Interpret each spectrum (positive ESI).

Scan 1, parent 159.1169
72.045   3
90.977   1
91.054   13 C7H7+ (loss of C5H8)
105.070   5 C8H9+ (loss of C4H6)
115.054   3
115.123   1
116.062   3
117.070   3
129.070   10 C10H9+ (loss of C2H6)
130.078   16 C10H10+•
131.086   100 C10H11+ (loss of C2H4)
144.094   5
159.117   76 precursor
Which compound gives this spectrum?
Ion formula C12H15+; adduct and structure open. Confidence 0.99. RT 19.0 min.

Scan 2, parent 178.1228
58.066   20 C3H8N+
59.073   3
59.961   1
84.056   1
88.022   6
91.054   49 C7H7+ (loss of C4H9NO)
110.072   1
119.049   44 C8H7O+ (loss of C3H9N)
136.087   1
137.083   1
178.123   100 precursor
Best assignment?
Ion formula C11H16NO+; adduct and structure open. Confidence 1.00. RT 19.0 min.
Structure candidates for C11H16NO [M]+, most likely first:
  trimethyl(phenacyl)azanium, C[N+](C)(C)CC(=O)c1ccccc1, p=0.45
  (4-formylphenyl)methyl-trimethylazanium, C[N+](C)(C)Cc1ccc(C=O)cc1, p=0.07
  trimethyl-(2-oxo-1-phenylethyl)azanium, C[N+](C)(C)C(C=O)c1ccccc1, p=0.04
  none of these, p=0.44

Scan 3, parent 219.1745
71.083   4
91.054   10 C7H7+
100.139   4
105.070   9 C8H9+
107.086   98 C8H11+
117.070   8 C9H9+
119.086   10 C9H11+
129.070   7
131.086   29 C10H11+ (loss of C5H12O)
133.101   5 C10H13+ (loss of C5H10O)
135.117   71 C10H15+ (loss of C5H8O)
137.107   4
143.085   10
145.101   78 C11H13+ (loss of C4H10O)
157.102   10 C12H13+ (loss of C3H10O)
158.109   5
159.117   21 C12H15+ (loss of C3H8O)
163.148   100 C12H19+ (loss of C3H4O)
173.133   28 C13H17+ (loss of C2H6O)
177.127   37 C12H17O+ (loss of C3H6)
187.149   88 C14H19+ (loss of CH4O)
191.180   9 C14H23+ (loss of CO)
201.164   27 C15H21+ (loss of H2O)
219.174   83 precursor
What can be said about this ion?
Ion formula C15H23O+; adduct and structure open. Confidence 1.00. RT 19.1 min.

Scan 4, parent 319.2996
55.055   4 C4H7+
57.070   4 C4H9+
67.055   26 C5H7+
69.070   3 C5H9+
79.054   4 C6H7+
81.070   34 C6H9+
83.086   3 C6H11+
95.086   27 C7H11+
109.101   13 C8H13+
123.117   4 C9H15+
129.083   2
222.901   3
301.289   15 C22H37+ (loss of H2O)
319.300   100 precursor
Which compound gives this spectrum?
Ion formula C22H39O+; adduct and structure open. Class: Fatty Acyls. Confidence 1.00. RT 19.2 min.

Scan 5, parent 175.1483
62.923   1
80.034   1
88.022   10
91.054   7 C7H7+ (loss of C6H12)
105.070   15 C8H9+ (loss of C5H10)
107.086   7 C8H11+ (loss of C5H8)
119.086   79 C9H11+ (loss of C4H8)
127.048   2
130.032   6
131.086   9 C10H11+ (loss of C3H8)
133.101   38 C10H13+ (loss of C3H6)
137.836   1
145.102   4
146.109   2
147.117   100 C11H15+ (loss of C2H4)
175.148   80 precursor
Annotation?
Ion formula C13H19+; adduct and structure open. Confidence 1.00. RT 19.2 min.

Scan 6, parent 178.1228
57.015   1
58.066   24 C3H8N+
59.073   3
88.022   7
91.054   55 C7H7+ (loss of C4H9NO)
98.050   1
119.049   51 C8H7O+ (loss of C3H9N)
136.087   1
137.082   2
149.994   1
151.098   1
178.123   100 precursor
What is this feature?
Ion formula C11H16NO+; adduct and structure open. Confidence 1.00. RT 19.2 min.
Structure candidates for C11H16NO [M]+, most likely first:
  trimethyl(phenacyl)azanium, C[N+](C)(C)CC(=O)c1ccccc1, p=0.45
  (4-formylphenyl)methyl-trimethylazanium, C[N+](C)(C)Cc1ccc(C=O)cc1, p=0.07
  trimethyl-(2-oxo-1-phenylethyl)azanium, C[N+](C)(C)C(C=O)c1ccccc1, p=0.04
  none of these, p=0.44

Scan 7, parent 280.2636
55.055   28 C4H7+
67.054   32 C5H7+
69.070   23 C5H9+
79.054   6 C6H7+
81.070   30 C6H9+
83.086   9 C6H11+
86.060   7 C4H8NO+
93.070   10 C7H9+
95.086   23 C7H11+
97.101   6 C7H13+
105.144   4
109.101   17 C8H13+
119.086   6 C9H11+
121.101   5 C9H13+
123.117   5 C9H15+
163.147   5
179.179   4
209.225   4
245.227   40 C18H29+ (loss of H2O + NH3)
263.237   69 C18H31O+ (loss of NH3)
280.264   100 precursor
Which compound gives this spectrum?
Ion formula C18H34NO+; adduct and structure open. Confidence 0.99. RT 19.2 min.

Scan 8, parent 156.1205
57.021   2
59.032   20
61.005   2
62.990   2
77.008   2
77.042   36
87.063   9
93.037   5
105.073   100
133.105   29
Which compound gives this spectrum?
Not annotated. RT 19.3 min.

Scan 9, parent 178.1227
58.066   19 C3H8N+
59.073   2
68.050   1
88.022   5
91.054   42 C7H7+ (loss of C4H9NO)
119.049   45 C8H7O+ (loss of C3H9N)
137.082   1
160.076   1
178.123   100 precursor
Best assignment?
Ion formula C11H16NO+; adduct and structure open. Confidence 1.00. RT 19.4 min.
Structure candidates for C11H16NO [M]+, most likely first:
  (3-formylphenyl)methyl-trimethylazanium, C[N+](C)(C)Cc1cccc(C=O)c1, p=0.34
  (2-formylphenyl)methyl-trimethylazanium, C[N+](C)(C)Cc1ccccc1C=O, p=0.27
  trimethyl(phenacyl)azanium, C[N+](C)(C)CC(=O)c1ccccc1, p=0.16
  (4-formylphenyl)methyl-trimethylazanium, C[N+](C)(C)Cc1ccc(C=O)cc1, p=0.04
  none of these, p=0.19

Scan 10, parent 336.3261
55.055   25 C4H7+
57.070   7 C4H9+
67.054   14 C5H7+
69.070   23 C5H9+
81.070   30 C6H9+
83.086   14 C6H11+
95.086   28 C7H11+
151.097   8
154.990   6
301.290   32 C22H37+ (loss of H2O + NH3)
319.300   77 C22H39O+ (loss of NH3)
336.326   100 precursor
Best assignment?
Ion formula C22H42NO+; adduct and structure open. Confidence 0.99. RT 19.4 min.

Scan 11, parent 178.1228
58.066   24 C3H8N+
59.073   2
88.022   7
91.054   51 C7H7+ (loss of C4H9NO)
98.916   1
109.076   1
119.049   43 C8H7O+ (loss of C3H9N)
178.123   100 precursor
Best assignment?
Ion formula C11H16NO+; adduct and structure open. Confidence 1.00. RT 19.5 min.
Structure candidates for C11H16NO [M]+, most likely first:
  (3-formylphenyl)methyl-trimethylazanium, C[N+](C)(C)Cc1cccc(C=O)c1, p=0.34
  (2-formylphenyl)methyl-trimethylazanium, C[N+](C)(C)Cc1ccccc1C=O, p=0.27
  trimethyl(phenacyl)azanium, C[N+](C)(C)CC(=O)c1ccccc1, p=0.16
  (4-formylphenyl)methyl-trimethylazanium, C[N+](C)(C)Cc1ccc(C=O)cc1, p=0.04
  none of these, p=0.19

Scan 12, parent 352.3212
55.018   7 C3H3O+
55.055   18 C4H7+
67.055   21 C5H7+
69.070   17 C5H9+
79.054   6 C6H7+
81.070   26 C6H9+
83.049   4 C5H7O+
83.086   7 C6H11+
93.070   5 C7H9+
95.086   14 C7H11+
107.086   4
116.892   3
121.100   4
265.078   4
317.286   7
335.295   100 C22H39O2+ (loss of NH3)
352.322   87 precursor
Which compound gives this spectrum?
Ion formula C22H42NO2+; adduct and structure open. Confidence 0.99. RT 19.5 min.

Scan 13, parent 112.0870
70.065   26 C4H8N+ (loss of CH2N2)
71.061   14 C3H7N2+ (loss of C2H3N)
83.085   4
89.002   20
98.007   6
112.087   100 precursor
What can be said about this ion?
Ion formula C5H10N3+; adduct and structure open. Confidence 0.99. RT 19.6 min.

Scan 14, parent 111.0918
68.050   5 C4H6N+ (loss of C2H5N)
70.065   34 C4H8N+ (loss of C2H3N)
78.995   2
78.999   2
88.004   25
94.066   3 C6H8N+ (loss of NH3)
97.010   12
111.092   100 precursor
Which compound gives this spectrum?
Ion formula C6H11N2+; adduct and structure open. Confidence 1.00. RT 19.6 min.

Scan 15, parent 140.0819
57.045   4
57.935   7
58.029   100 C2H4NO+ (loss of C4H6N2)
78.080   4
98.071   17 C4H8N3+ (loss of C2H2O)
99.055   34 C4H7N2O+ (loss of C2H3N)
105.106   4
116.972   8
122.072   7 C6H8N3+ (loss of H2O)
140.082   28 precursor
Identity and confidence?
Ion formula C6H10N3O+; adduct and structure open. Confidence 1.00. RT 19.6 min.

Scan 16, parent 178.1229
58.066   18 C3H8N+
59.073   2
60.015   1
65.039   1
88.022   5
91.054   54 C7H7+ (loss of C4H9NO)
119.049   45 C8H7O+ (loss of C3H9N)
136.086   1
178.123   100 precursor
What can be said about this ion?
Ion formula C11H16NO+; adduct and structure open. Confidence 1.00. RT 19.6 min.
Structure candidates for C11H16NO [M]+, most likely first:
  (3-formylphenyl)methyl-trimethylazanium, C[N+](C)(C)Cc1cccc(C=O)c1, p=0.34
  (2-formylphenyl)methyl-trimethylazanium, C[N+](C)(C)Cc1ccccc1C=O, p=0.27
  trimethyl(phenacyl)azanium, C[N+](C)(C)CC(=O)c1ccccc1, p=0.16
  (4-formylphenyl)methyl-trimethylazanium, C[N+](C)(C)Cc1ccc(C=O)cc1, p=0.04
  none of these, p=0.19

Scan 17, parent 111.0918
68.050   4 C4H6N+ (loss of C2H5N)
70.065   27 C4H8N+ (loss of C2H3N)
86.962   2
88.004   20
96.068   2
97.010   7
111.092   100 precursor
Identity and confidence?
Ion formula C6H11N2+; adduct and structure open. Confidence 1.00. RT 19.8 min.

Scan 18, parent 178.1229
53.037   1
58.066   23 C3H8N+
59.073   1
68.050   1
77.062   1
88.022   6
91.054   49 C7H7+ (loss of C4H9NO)
95.061   1
109.076   1
110.071   4
119.049   48 C8H7O+ (loss of C3H9N)
135.092   1
136.087   4
137.082   4
178.123   100 precursor
Identity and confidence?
Ion formula C11H16NO+; adduct and structure open. Confidence 1.00. RT 19.8 min.
Structure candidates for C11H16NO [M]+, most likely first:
  trimethyl(phenacyl)azanium, C[N+](C)(C)CC(=O)c1ccccc1, p=0.45
  (4-formylphenyl)methyl-trimethylazanium, C[N+](C)(C)Cc1ccc(C=O)cc1, p=0.07
  trimethyl-(2-oxo-1-phenylethyl)azanium, C[N+](C)(C)C(C=O)c1ccccc1, p=0.04
  none of these, p=0.44

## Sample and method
Sample origin: Camellia sinensis
MS platform: Thermo Q-Exactive Focus
Run details: material: dark tea leaves
Study: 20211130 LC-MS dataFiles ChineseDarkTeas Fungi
Tags: Chinese dark teas, fungi
Accession: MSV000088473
